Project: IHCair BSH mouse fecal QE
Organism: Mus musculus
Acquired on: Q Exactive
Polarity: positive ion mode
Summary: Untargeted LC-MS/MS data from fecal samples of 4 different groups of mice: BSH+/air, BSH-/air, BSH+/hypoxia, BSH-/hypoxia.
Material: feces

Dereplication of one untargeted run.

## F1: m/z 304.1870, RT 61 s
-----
187.1444 (100%) = C9H19N2O2+
86.0967 (90%) = C5H12N+
201.1236 (62%) = C9H17N2O3+
215.1393 (34%) = C10H19N2O3+ loss of C3H7NO2
157.1338 (25%) = C8H17N2O+
191.1029 (14%) = C7H15N2O4+
101.0712 (14%) = C4H9N2O+
127.0503 (10%) = C5H7N2O2+
142.1228 (9%) = C8H16NO+
185.1286 (9%) = C9H17N2O2+
-----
Ion C13H26N3O5+, likely [M+H]+ of C13H25N3O5; structure open. Class: Polypeptides. Confidence 0.96.
Candidates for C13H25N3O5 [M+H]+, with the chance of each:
  Leu-Ala-Thr, CC(C)CC(N)C(=O)NC(C)C(=O)NC(C(=O)O)C(C)O 0.11
  something else 0.89

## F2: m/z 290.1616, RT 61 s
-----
290.1604 (100%) = C13H24NO6+ (precursor)
85.0287 (65%) = C4H5O2+
173.1287 (56%)
111.0443 (41%) = C6H7O2+
86.0967 (38%) = C5H12N+
143.1182 (22%)
213.0763 (21%) = C10H13O5+ loss of C3H11NO
129.0548 (21%) = C6H9O3+
231.0871 (15%) = C10H15O6+ loss of C3H9N
201.1235 (14%)
-----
acylcarnitine; CAR 6:1;O2; C13H23NO6; [M+H]+. Only the carbons, unsaturation and extra oxygens of the chain are known.

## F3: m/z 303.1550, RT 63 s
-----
156.1022 (100%) = C8H14NO2+
285.1451 (43%) = C13H21N2O5+ loss of H2O
184.0972 (40%) = C9H14NO3+
241.1186 (19%) = C11H17N2O4+ loss of C2H6O2
267.1339 (13%) = C13H19N2O4+ loss of 2 H2O
199.1082 (11%) = C9H15N2O3+
116.0708 (11%) = C5H10NO2+
130.0498 (6%) = C5H8NO3+
112.0757 (4%)
138.0917 (3%)
-----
Ion C13H23N2O6+, likely [M+H]+ of C13H22N2O6; structure open. Class: Carboxylic acids and derivatives. Confidence 0.97.
Candidates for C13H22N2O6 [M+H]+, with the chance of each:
  CC(O)CC(=O)N1CCCC1C(=O)NC(C(=O)O)C(C)O (in silico) 0.17
  something else 0.83

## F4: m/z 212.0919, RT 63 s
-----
184.0971 (100%) = C9H14NO3+ loss of CO
212.0919 (62%) = C10H14NO4+ (precursor)
89.0599 (29%) = C4H9O2+
195.1231 (27%)
133.0862 (16%)
114.0550 (6%) = C5H8NO2+ loss of C5H6O2
194.0816 (4%)
151.0967 (3%)
116.0705 (3%)
107.0708 (2%)
-----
The ion is C10H14NO4+. Confidence 0.98.

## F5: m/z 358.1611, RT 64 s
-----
243.1344 (100%) = C11H19N2O4+
184.0971 (82%) = C9H14NO3+
212.0919 (64%) = C10H14NO4+
245.1127 (46%) = C10H17N2O5+
116.0707 (30%) = C5H10NO2+
225.1235 (24%) = C11H17N2O3+
114.0915 (23%) = C6H12NO+
226.1081 (19%) = C11H16NO4+
114.0552 (18%) = C5H8NO2+
341.1350 (18%) = C15H21N2O7+ loss of NH3
-----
Ion C15H24N3O7+, likely [M+H]+ of C15H23N3O7; structure open. Confidence 0.82.

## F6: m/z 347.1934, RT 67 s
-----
216.0983 (100%) = C8H14N3O4+
105.0661 (97%) = C3H9N2O2+
86.0966 (37%) = C5H12N+
181.0608 (35%) = C8H9N2O3+
188.1035 (30%) = C7H14N3O3+
329.1826 (21%) = C14H25N4O5+ loss of H2O
197.1299 (20%)
143.0815 (18%) = C6H11N2O2+
171.0771 (18%) = C7H11N2O3+
284.1619 (14%) = C13H22N3O4+ loss of CH5NO2
-----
Ion C14H27N4O6+, likely [M+H]+ of C14H26N4O6; structure open. Class: Carboxylic acids and derivatives. Confidence 0.96.

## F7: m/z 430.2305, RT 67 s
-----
155.0817 (100%) = C7H11N2O2+
430.2310 (79%) = C18H32N5O7+ (precursor)
226.1190 (47%) = C10H16N3O3+
205.1188 (22%) = C8H17N2O4+
313.1511 (22%) = C13H21N4O5+
127.0868 (18%) = C6H11N2O+
295.1407 (16%) = C13H19N4O4+
159.0766 (13%) = C6H11N2O3+
412.2202 (11%) = C18H30N5O6+ loss of H2O
187.1079 (10%) = C8H15N2O3+
-----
Ion C18H32N5O7+, likely [M+H]+ of C18H31N5O7; structure open. Class: Polypeptides. Confidence 0.99.
Candidates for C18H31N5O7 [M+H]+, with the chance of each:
  CC(NC(=O)CNC(=O)C1CCCN1)C(=O)NC(CO)C(=O)NC(C(=O)O)C(C)C (in silico) 0.19
  something else 0.81

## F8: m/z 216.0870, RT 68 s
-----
170.0814 (100%) = C8H12NO3+ loss of CH2O2
180.0657 (58%) = C9H10NO3+ loss of 2 H2O
152.0708 (38%) = C8H10NO2+ loss of CH2O2 + H2O
76.0397 (33%) = C2H6NO2+
198.0763 (33%) = C9H12NO4+ loss of H2O
113.0598 (32%) = C6H9O2+
124.0759 (26%) = C7H10NO+ loss of C2H4O4
81.0702 (12%) = C6H9+
95.0492 (12%) = C6H7O+
123.0443 (11%) = C7H7O2+ loss of C2H7NO3
-----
Ion C9H14NO5+, likely [M+H]+ of C9H13NO5; structure open. Class: Carboxylic acids and derivatives. Confidence 0.96.

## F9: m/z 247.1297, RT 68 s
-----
86.0966 (100%) = C5H12N+
201.1235 (93%) = C9H17N2O3+ loss of CH2O2
132.1021 (92%) = C6H14NO2+
88.0395 (59%) = C3H6NO2+
116.0708 (50%) = C5H10NO2+
166.0865 (40%) = C9H12NO2+ loss of CH7NO3
141.1024 (36%) = C7H13N2O+
104.0530 (31%)
212.0920 (30%) = C10H14NO4+ loss of H2O + NH3
187.1080 (26%) = C8H15N2O3+ loss of C2H4O2
-----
Level 3: C10H18N2O5 | [M+H]+ | aspartylleucine or isomer | CC(C)CC(NC(=O)C(N)CC(=O)O)C(=O)O. Belongs to Carboxylic acids and derivatives.

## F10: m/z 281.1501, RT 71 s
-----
136.0759 (100%) = C8H10NO+
182.0816 (22%) = C9H12NO3+ loss of C5H9NO
123.0793 (22%)
281.1499 (17%) = C14H21N2O4+ (precursor)
165.0549 (12%) = C9H9O3+
176.0687 (8%)
264.1237 (7%) = C14H18NO4+ loss of NH3
122.0714 (7%)
184.0580 (7%)
221.0899 (5%)
-----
Ion C14H21N2O4+, likely [M+H]+ of C14H20N2O4; structure open. Class: Carboxylic acids and derivatives. Confidence 0.96.
Candidates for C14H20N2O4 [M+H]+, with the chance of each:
  2-(5-aminopentanoylamino)-3-(4-hydroxyphenyl)propanoic acid, NCCCCC(=O)NC(Cc1ccc(O)cc1)C(=O)O 0.07
  Val-Tyr, CC(C)C(N)C(=O)NC(Cc1ccc(O)cc1)C(=O)O 0.06
  something else 0.87

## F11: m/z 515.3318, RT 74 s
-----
515.3302 (100%) = C22H43N8O6+ (precursor)
302.1350 (34%) = C12H20N3O6+
86.0966 (28%) = C5H12N+
175.1192 (16%) = C6H15N4O2+
242.1496 (11%) = C11H20N3O3+
158.0925 (10%) = C6H12N3O2+
131.1185 (8%) = C6H15N2O+
155.0820 (8%) = C7H11N2O2+
257.1607 (7%) = C11H21N4O3+
116.0708 (4%) = C5H10NO2+
-----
Ion C22H43N8O6+, likely [M+H]+ of C22H42N8O6; structure open. Class: Polypeptides. Confidence 0.94.
Candidates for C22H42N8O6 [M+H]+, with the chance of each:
  CC(C)CC(N)C(=O)NC(CCC(N)=O)C(=O)NC(C(=O)NC(CCCNC(=N)N)C(=O)O)C(C)C (in silico) 0.08
  CCC(C)C(N)C(=O)NC(CCC(N)=O)C(=O)NC(C(=O)NC(CCCNC(=N)N)C(=O)O)C(C)C (in silico) 0.03
  something else 0.89

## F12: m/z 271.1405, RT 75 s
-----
271.1406 (100%) = C11H19N4O4+ (precursor)
211.1081 (58%) = C10H15N2O3+ loss of CH4N2O
156.0771 (40%) = C6H10N3O2+
128.0820 (40%) = C5H10N3O+
212.0920 (27%) = C10H14NO4+ loss of CH5N3
174.0877 (20%) = C6H12N3O3+ loss of C5H7NO
86.0603 (15%) = C4H8NO+
165.1024 (14%) = C9H13N2O+
130.0976 (10%) = C5H12N3O+
133.0320 (9%)
-----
Ion C11H19N4O4+, likely [M+H]+ of C11H18N4O4; structure open. Class: Carboxylic acids and derivatives. Confidence 0.99.
Candidates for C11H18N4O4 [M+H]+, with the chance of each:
  N=C(N)NCCCC(=O)C(=O)N1CCCC1C(=O)O (in silico) 0.19
  something else 0.81

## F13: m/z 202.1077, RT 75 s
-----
116.0707 (100%) = C5H10NO2+ loss of C4H6O2
202.1077 (51%) = C9H16NO4+ (precursor)
114.0551 (32%) = C5H8NO2+ loss of C4H8O2
184.0970 (32%) = C9H14NO3+ loss of H2O
156.1022 (29%) = C8H14NO2+ loss of CH2O2
138.0915 (29%) = C8H12NO+ loss of CH2O2 + H2O
87.0442 (10%) = C4H7O2+
166.0864 (4%) = C9H12NO2+ loss of 2 H2O
-----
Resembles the [M+H]+ spectrum of 3-hydroxypentanoyl proline (CCC(O)CC(=O)N1CCCC1C(=O)O, m/z 216.1230); the precursor differs by -CH2. (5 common, 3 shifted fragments) Likely C9H15NO4, observed as [M+H]+. Likely change: one CH2 fewer (demethylated form or lower homolog). The scaffold is a hypothesis.

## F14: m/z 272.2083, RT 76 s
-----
272.2085 (100%) = C12H26N5O2+ (precursor)
114.1027 (61%) = C5H12N3+
114.0915 (19%) = C6H12NO+
116.0708 (18%) = C5H10NO2+
129.1024 (7%) = C6H13N2O+
142.0865 (6%) = C7H12NO2+
135.0276 (4%)
97.0761 (4%) = C5H9N2+
212.1114 (3%)
86.0967 (3%) = C5H12N+
-----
Ion C12H26N5O2+, likely [M+H]+ of C12H25N5O2; structure open. Class: Carboxylic acids and derivatives. Confidence 0.94.
Candidates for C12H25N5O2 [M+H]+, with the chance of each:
  CC(=O)NC(C(=O)NCCCCNC(=N)N)C(C)C (in silico) 0.20
  CCC(C)C(NC=O)C(=O)NCCCCNC(=N)N (in silico) 0.03
  something else 0.77

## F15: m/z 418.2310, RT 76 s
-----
187.1444 (100%) = C9H19N2O2+
204.0982 (67%) = C7H14N3O4+
187.0716 (41%) = C7H11N2O4+
170.0450 (31%) = C7H8NO4+
87.0555 (25%) = C3H7N2O+
215.1393 (25%) = C10H19N2O3+
86.0966 (20%) = C5H12N+
101.0711 (17%) = C4H9N2O+
124.0393 (15%) = C6H6NO2+
186.0878 (14%) = C7H12N3O3+
-----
Ion C17H32N5O7+, likely [M+H]+ of C17H31N5O7; structure open. Class: Polypeptides. Confidence 0.97.
Candidates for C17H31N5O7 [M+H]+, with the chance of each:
  CC(C)CC(NC(=O)C(N)C(C)O)C(=O)NC(CC(N)=O)C(=O)NC(C)C(=O)O (in silico) 0.10
  CCC(C)C(NC(=O)C(N)C(C)O)C(=O)NC(CC(N)=O)C(=O)NC(C)C(=O)O (in silico) 0.04
  something else 0.86

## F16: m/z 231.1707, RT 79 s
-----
86.0966 (100%) = C5H12N+
231.1706 (30%) = C11H23N2O3+ (precursor)
114.0915 (25%) = C6H12NO+
214.1440 (14%) = C11H20NO3+ loss of NH3
118.0864 (11%) = C5H12NO2+
132.1021 (7%) = C6H14NO2+ loss of C5H9NO
185.1651 (3%)
79.0545 (3%)
196.1336 (3%)
96.0808 (2%)
-----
Ion C11H23N2O3+, likely [M+H]+ of C11H22N2O3; structure open. Confidence 0.77.

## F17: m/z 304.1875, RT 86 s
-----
159.1131 (100%) = C7H15N2O2+
187.1081 (27%) = C8H15N2O3+
86.0967 (11%) = C5H12N+
114.0915 (8%) = C6H12NO+
173.1285 (7%) = C8H17N2O2+
87.0555 (6%) = C3H7N2O+
132.1021 (5%) = C6H14NO2+
143.1182 (4%)
189.1236 (3%)
240.1351 (3%)
-----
Ion C13H26N3O5+, likely [M+H]+ of C13H25N3O5; structure open. Confidence 0.97.
Candidates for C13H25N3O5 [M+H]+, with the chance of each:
  Ser-Val-Val, CC(C)C(NC(=O)C(NC(=O)C(N)CO)C(C)C)C(=O)O 0.42
  something else 0.58

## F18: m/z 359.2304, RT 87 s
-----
86.0967 (100%) = C5H12N+
199.1809 (62%) = C11H23N2O+
227.1758 (24%) = C12H23N2O2+
133.0609 (23%) = C4H9N2O3+
359.2291 (11%) = C16H31N4O5+ (precursor)
147.0767 (8%) = C5H11N2O3+
114.0552 (7%) = C5H8NO2+
246.1452 (6%) = C10H20N3O4+
116.0708 (5%) = C5H10NO2+
87.0554 (5%) = C3H7N2O+
-----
Ion C16H31N4O5+, likely [M+H]+ of C16H30N4O5; structure open. Class: Polypeptides. Confidence 0.96.

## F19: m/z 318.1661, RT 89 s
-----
159.0767 (100%) = C6H11N2O3+
86.0966 (71%) = C5H12N+
173.1288 (66%) = C8H17N2O2+
187.0716 (61%) = C7H11N2O4+
141.0660 (58%) = C6H9N2O2+
132.1021 (58%) = C6H14NO2+
201.1236 (27%) = C9H17N2O3+
247.1288 (13%) = C10H19N2O5+ loss of C3H5NO
101.0709 (7%) = C4H9N2O+
88.0393 (7%) = C3H6NO2+
-----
Ion C13H24N3O6+, likely [M+H]+ of C13H23N3O6; structure open. Confidence 1.00.

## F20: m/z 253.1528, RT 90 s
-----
253.1527 (100%) = C11H22N2NaO3+ (precursor)
166.0865 (41%) = C9H12NO2+ loss of C2H10NNaO
120.0810 (38%) = C8H10N+
154.0842 (15%) = C6H13NNaO2+ loss of C5H9NO
207.1131 (13%)
140.0684 (12%) = C5H11NNaO2+
235.1076 (4%)
148.1124 (4%) = C10H14N+
236.1032 (4%)
162.0913 (3%) = C10H12NO+ loss of CH10NNaO2
-----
Ion C11H22N2NaO3+, likely [M+Na]+ of C11H22N2O3; structure open. Class: Carboxylic acids and derivatives. Confidence 0.97.
